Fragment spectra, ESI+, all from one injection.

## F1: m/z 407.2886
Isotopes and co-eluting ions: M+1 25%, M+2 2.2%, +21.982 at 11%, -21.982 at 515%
above 30% of base peak: 407.2852 [C21H40N2NaO4+ (precursor)]
10-30%: 169.0573 [C5H10N2NaO3+]
below 10%: 152.0309 [C5H7NNaO3+],390.2587,151.0468 [C5H8N2NaO2+],123.0522 [C4H8N2NaO+],362.2639,124.0362 [C4H7NNaO2+]
-> Formula C21H40N2O4, ion [M+Na]+. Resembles Gln-C16:0 (CCCCCCCCCCCCCCCC(=O)NC(CCC(N)=O)C(=O)O) but not peak for peak; possibly an isomer. The spectrum does not place double bonds or branches. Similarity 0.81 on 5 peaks. Retention time: 3.2 min. CE 27.

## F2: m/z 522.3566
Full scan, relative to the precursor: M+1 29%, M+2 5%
above 30% of base peak: 184.0722 [C5H15NO4P+]
-> Composition C26H53NO7P+; not identified further. Class: Glycerophospholipids. Retention time: 3.3 min. CE 27.

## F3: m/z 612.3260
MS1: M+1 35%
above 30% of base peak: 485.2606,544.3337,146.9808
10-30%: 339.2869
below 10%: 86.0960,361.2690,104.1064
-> No confident match or formula. Retention time: 3.2 min. CE 27.

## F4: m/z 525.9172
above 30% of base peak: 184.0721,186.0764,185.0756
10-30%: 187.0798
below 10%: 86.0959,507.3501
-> No confident match or formula. Retention time: 3.4 min. CE 27.

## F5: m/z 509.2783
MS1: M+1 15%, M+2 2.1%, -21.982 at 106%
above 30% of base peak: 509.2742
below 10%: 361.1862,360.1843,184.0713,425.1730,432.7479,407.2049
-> No confident match or formula. Retention time: 4.1 min. CE 27.

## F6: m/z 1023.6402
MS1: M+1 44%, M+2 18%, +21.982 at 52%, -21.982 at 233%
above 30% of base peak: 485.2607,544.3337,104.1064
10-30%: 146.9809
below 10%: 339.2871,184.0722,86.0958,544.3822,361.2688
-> No annotation. Retention time: 3.7 min. CE 27.

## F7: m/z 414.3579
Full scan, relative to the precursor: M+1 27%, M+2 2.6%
above 30% of base peak: 414.3548 [C24H48NO4+ (precursor)],85.0280 [C4H5O2+]
10-30%: 355.2818 [C21H39O4+ loss of C3H9N]
below 10%: 253.2507 [C17H33O+],144.1008 [C7H14NO2+],95.0849
-> Level 3: CAR 17:0 | C24H47NO4 | [M+H]+. Retention time: 4.0 min. CE 27.

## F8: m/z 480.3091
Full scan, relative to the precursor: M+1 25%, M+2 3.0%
above 30% of base peak: 339.2870 [C21H39O3+]
below 10%: 265.2508,95.0851,135.1160,121.1005
-> lysophosphatidylethanolamine; LPE 18:1; C23H46NO7P; [M+H]+. Retention time: 3.4 min. CE 27.

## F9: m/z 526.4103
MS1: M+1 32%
above 30% of base peak: 526.4066 [C30H56NO6+ (precursor)],256.2617 [C16H34NO+]
below 10%: 133.0852,89.0593,297.1680 [C16H25O5+],327.1989,197.0796 [C10H13O4+],177.1108,184.0721,341.3012,274.2718,186.0764,169.0848
-> The ion is best explained as C30H56NO6+. Retention time: 4.0 min. CE 27.

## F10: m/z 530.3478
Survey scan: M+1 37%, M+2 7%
above 30% of base peak: 133.1004 [C10H13+]
10-30%: 171.1005 [C9H15O3+],189.1109 [C9H17O4+],149.0951 [C10H13O+]
below 10%: 153.0900 [C9H13O2+],111.0799 [C7H11O+],127.0746,147.0795,85.0644,337.1987,91.0538,109.0642
-> Composition C31H48NO6+; not identified further. Class: Benzene and substituted derivatives. Retention time: 4.0 min. CE 27.

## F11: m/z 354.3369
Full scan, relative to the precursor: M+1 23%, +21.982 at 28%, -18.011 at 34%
above 30% of base peak: 336.3236 [C22H42NO+ loss of H2O]
10-30%: 354.3339 [C22H44NO2+ (precursor)]
below 10%: 100.0754 [C5H10NO+],103.0744 [C5H11O2+],277.2137,179.1419,83.0848
-> Likely formula C22H43NO2 ([M+H]+, ion C22H44NO2+). Retention time: 4.0 min. CE 27.
Candidates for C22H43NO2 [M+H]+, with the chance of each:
4-[[(Z)-octadec-9-enyl]amino]butanoic acid, CCCCCCCCC=CCCCCCCCCNCCCC(=O)O, p=0.10
not listed, p=0.90

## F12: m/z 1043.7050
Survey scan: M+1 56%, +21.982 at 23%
above 30% of base peak: 184.0721 [C5H15NO4P+]
10-30%: 522.3521
below 10%: 504.3417 [C26H51NO6P+],86.0960
-> Composition C52H105N2O14P2+; not identified further. Class: Glycerophospholipids. Retention time: 3.4 min. CE 27.

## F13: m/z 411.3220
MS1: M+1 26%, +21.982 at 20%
above 30% of base peak: 130.0491 [C5H8NO3+],129.0652 [C5H9N2O2+],147.0755 [C5H11N2O3+]
10-30%: 84.0440 [C4H6NO+]
below 10%: 265.2508 [C18H33O+],83.0600 [C4H7N2+],101.0704 [C4H9N2O+],282.2773 [C18H36NO+],102.0545,247.2404,135.1160,95.0851,121.1005
-> Likely formula C23H42N2O4 ([M+H]+, ion C23H43N2O4+). Class: Carboxylic acids and derivatives. Retention time: 3.6 min. CE 27.

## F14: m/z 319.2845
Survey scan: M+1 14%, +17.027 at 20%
above 30% of base peak: 103.0747 [C5H11O2+],85.1006 [C6H13+]
10-30%: 89.0591,133.1002 [C10H13+],83.0849 [C6H11+],147.0793,97.1005 [C7H13+],95.0849 [C7H11+]
below 10%: 117.0904 [C6H13O2+],260.7072,280.9060,203.2569,87.9318,315.8078,133.0850
-> Likely formula C18H38O4 ([M+H]+, ion C18H39O4+). Retention time: 4.1 min. CE 27.
Candidates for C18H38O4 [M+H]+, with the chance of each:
1-[2-[2-(2-methoxyethoxy)ethoxy]ethoxy]undecane, CCCCCCCCCCCOCCOCCOCCOC, p=0.11
not listed, p=0.89

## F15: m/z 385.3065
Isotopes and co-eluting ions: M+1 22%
above 30% of base peak: 130.0491 [C5H8NO3+],129.0652 [C5H9N2O2+],147.0756 [C5H11N2O3+]
10-30%: 84.0440 [C4H6NO+],256.2618 [C16H34NO+]
below 10%: 83.0600 [C4H7N2+],101.0704 [C4H9N2O+],95.0851 [C7H11+],239.2354 [C16H31O+],102.0545 [C4H8NO2+],109.1007 [C8H13+]
-> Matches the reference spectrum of Gln-C16:0. Formula C21H40N2O4, ion [M+H]+, structure CCCCCCCCCCCCCCCC(=O)NC(CCC(N)=O)C(=O)O. The spectrum does not place double bonds or branches. Retention time: 3.3 min. CE 27.

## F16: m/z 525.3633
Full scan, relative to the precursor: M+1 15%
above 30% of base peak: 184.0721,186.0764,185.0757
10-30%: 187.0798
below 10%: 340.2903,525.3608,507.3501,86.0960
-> No confident match or formula. Retention time: 3.5 min. CE 27.

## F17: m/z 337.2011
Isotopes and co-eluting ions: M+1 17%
above 30% of base peak: 149.0951 [C10H13O+],111.0799 [C7H11O+]
10-30%: 133.1004 [C10H13+],153.0900 [C9H13O2+],171.1005 [C9H15O3+],109.0642 [C7H9O+],81.0695 [C6H9+],85.0643 [C5H9O+],127.0746 [C7H11O2+],93.0694 [C7H9+]
below 10%: 107.0850 [C8H11+],95.0850 [C7H11+],125.0953 [C8H13O+],79.0538 [C6H7+],99.0435 [C5H7O2+],83.0851 [C6H11+],99.0798 [C6H11O+],85.0281 [C4H5O2+]
-> Composition C19H29O5+; not identified further. Possibly formed in the source. Retention time: 3.6 min. CE 27.

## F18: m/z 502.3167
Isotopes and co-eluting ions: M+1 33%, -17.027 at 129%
above 30% of base peak: 133.1004 [C10H13+]
10-30%: 149.0952 [C10H13O+],171.1005 [C9H15O3+],189.1109 [C9H17O4+],153.0900 [C9H13O2+]
below 10%: 459.2453,111.0799,127.0746,147.0795 [C10H11O+],339.2871,109.0643 [C7H9O+],91.0538 [C7H7+],85.0644 [C5H9O+]
-> [M+NH4]+ of C29H40O6; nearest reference CCCc1ccc(C2OC(C(O)CO)C3OC(c4ccc(CCC)cc4)OC(CCC)C3O2)cc1, or a close isomer. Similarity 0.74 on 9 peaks. Retention time: 3.8 min. CE 27.

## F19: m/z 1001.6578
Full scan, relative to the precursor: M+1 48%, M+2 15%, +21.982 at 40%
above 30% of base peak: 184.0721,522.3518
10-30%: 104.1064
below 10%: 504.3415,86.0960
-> Not annotated. Retention time: 3.6 min. CE 27.

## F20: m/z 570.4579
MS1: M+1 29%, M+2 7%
above 30% of base peak: 133.0850 [C6H13O3+],89.0592 [C4H9O2+],371.2247 [C16H35O9+]
10-30%: 511.2746,177.1108 [C8H17O4+],146.9805,104.1062
below 10%: 327.1991 [C14H31O8+],221.1362 [C10H21O5+],365.3024,86.0958,283.1738,408.4351,538.8706,387.2857,315.1250,239.1478,313.0856
-> Likely formula C29H60O9 ([M+NH4]+, ion C29H64NO9+). Retention time: 4.1 min. CE 27.
Candidates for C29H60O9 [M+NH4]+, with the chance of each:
CCCCCCCCCCCC(C)OCCOCCOCCOCCOCCOCCOCCOCCO, p=0.26
CCCCCCCCCCCCCOCCOCCOCCOCCOCCOCCOCCOCCO, p=0.14
CCCCCCCCCCC(CC)OCCOCCOCCOCCOCCOCCOCCOCCO (in silico), p=0.04
CCCCCCC(CCCCCC)OCCOCCOCCOCCOCCOCCOCCOCCO (in silico), p=0.03
not listed, p=0.53

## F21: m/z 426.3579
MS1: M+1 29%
above 30% of base peak: 426.3549 [C25H48NO4+ (precursor)],85.0280 [C4H5O2+]
below 10%: 367.2818 [C22H39O4+ loss of C3H9N],265.2507 [C18H33O+],144.1010 [C7H14NO2+],247.2404 [C18H31+],269.1729 [C15H25O4+],283.1885 [C16H27O4+],297.2040,255.1573 [C14H23O4+],311.2195 [C18H31O4+]
-> Lipid CAR 18:1 (C25H47NO4, [M+H]+), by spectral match. The chain is known only by its carbons and double bonds. Retention time: 3.5 min. CE 27.

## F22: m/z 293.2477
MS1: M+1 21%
above 30% of base peak: 95.0850 [C7H11+],81.0695 [C6H9+],109.1006 [C8H13+]
10-30%: 123.1161 [C9H15+],135.1160 [C10H15+],173.1312,93.0693 [C7H9+],107.0850 [C8H11+],121.1004 [C9H13+],137.1316 [C10H17+],131.0847 [C10H11+]
below 10%: 159.1158 [C12H15+],149.1314 [C11H17+],145.1002 [C11H13+],119.0848 [C9H11+],243.2088 [C18H27+ loss of CH6O2],133.1004 [C10H13+],163.1469 [C12H19+]
-> Likely formula C19H32O2 ([M+H]+, ion C19H33O2+). Class: Fatty Acyls. Retention time: 3.4 min. CE 27.

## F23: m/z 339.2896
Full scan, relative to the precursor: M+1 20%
above 30% of base peak: 339.2869 [C21H39O3+ (precursor)],95.0851 [C7H11+],83.0851 [C6H11+],97.1007 [C7H13+],121.1005 [C9H13+],135.1160 [C10H15+]
10-30%: 81.0695 [C6H9+],109.1006 [C8H13+],107.0849 [C8H11+],149.1316 [C11H17+],93.0694 [C7H9+],111.1162 [C8H15+]
below 10%: 123.1161 [C9H15+],111.0799 [C7H11O+],85.1007 [C6H13+],97.0642 [C6H9O+],247.2404 [C18H31+ loss of C3H8O3],265.2507 [C18H33O+ loss of C3H6O2]
-> Composition C21H39O3+; not identified further. Class: Glycerolipids. Retention time: 3.3 min. CE 27.

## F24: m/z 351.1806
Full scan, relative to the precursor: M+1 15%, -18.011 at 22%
above 30% of base peak: 147.0795 [C10H11O+]
below 10%: 127.0745 [C7H11O2+],151.0744 [C9H11O2+],97.0642 [C6H9O+],97.0279 [C5H5O2+],169.0848,165.0898,95.0850,109.0642,125.0591,123.0798
-> Composition C19H27O6+; not identified further. Retention time: 3.7 min. CE 27.

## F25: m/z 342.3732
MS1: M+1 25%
above 30% of base peak: 342.3706 [C22H48NO+ (precursor)]
below 10%: 230.2462 [C14H32NO+],174.1842 [C10H24NO+],133.1002,125.0952,275.1988
-> Composition C22H48NO+; not identified further. Retention time: 3.2 min. CE 27.

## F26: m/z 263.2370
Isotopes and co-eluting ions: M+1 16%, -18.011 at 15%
above 30% of base peak: 95.0850 [C7H11+],81.0695 [C6H9+],109.1005 [C8H13+],263.2352 [C18H31O+ (precursor)],245.2249 [C18H29+ loss of H2O],121.1005 [C9H13+]
10-30%: 161.1314 [C12H17+],93.0695 [C7H9+],123.1159 [C9H15+],135.1157 [C10H15+],133.1003 [C10H13+],147.1158 [C11H15+],149.1312 [C11H17+],83.0850 [C6H11+],119.0846 [C9H11+],163.1467 [C12H19+],107.0846 [C8H11+],105.0691 [C8H9+]
-> Composition C18H31O+; not identified further. Possibly formed in the source. Retention time: 4.3 min. CE 27.

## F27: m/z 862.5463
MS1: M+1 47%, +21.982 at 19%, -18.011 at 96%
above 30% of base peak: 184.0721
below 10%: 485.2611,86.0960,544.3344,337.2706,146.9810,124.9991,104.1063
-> Unknown. Retention time: 3.2 min. CE 27.

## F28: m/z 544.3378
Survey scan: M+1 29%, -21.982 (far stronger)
above 30% of base peak: 146.9809 [C2H5NaO4P+],485.2608 [C23H43NaO7P+ loss of C3H9N],339.2871 [C21H39O3+]
10-30%: 544.3340 [C26H52NNaO7P+ (precursor)],86.0960 [C5H12N+]
below 10%: 361.2690 [C21H38NaO3+]
-> Likely formula C26H52NO7P ([M+Na]+, ion C26H52NNaO7P+). Class: Glycerophospholipids. Retention time: 3.5 min. CE 27.

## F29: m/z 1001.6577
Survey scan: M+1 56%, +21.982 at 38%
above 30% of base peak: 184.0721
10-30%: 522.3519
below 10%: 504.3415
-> Unknown. Retention time: 3.5 min. CE 27.

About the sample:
Sample origin: Helicoverpa armigera
Mass spectrometer: Thermo Fusion Tribrid Orbitrap
Study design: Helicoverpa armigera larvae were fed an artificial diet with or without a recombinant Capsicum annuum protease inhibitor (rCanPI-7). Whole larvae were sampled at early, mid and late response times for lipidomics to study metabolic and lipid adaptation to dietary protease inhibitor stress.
Sample metadata: treatment: artificial diet with rCanPI-7 protease inhibitor; time: late response (48 h); material: whole larvae; method: positive mode; medium: artificial diet
Study: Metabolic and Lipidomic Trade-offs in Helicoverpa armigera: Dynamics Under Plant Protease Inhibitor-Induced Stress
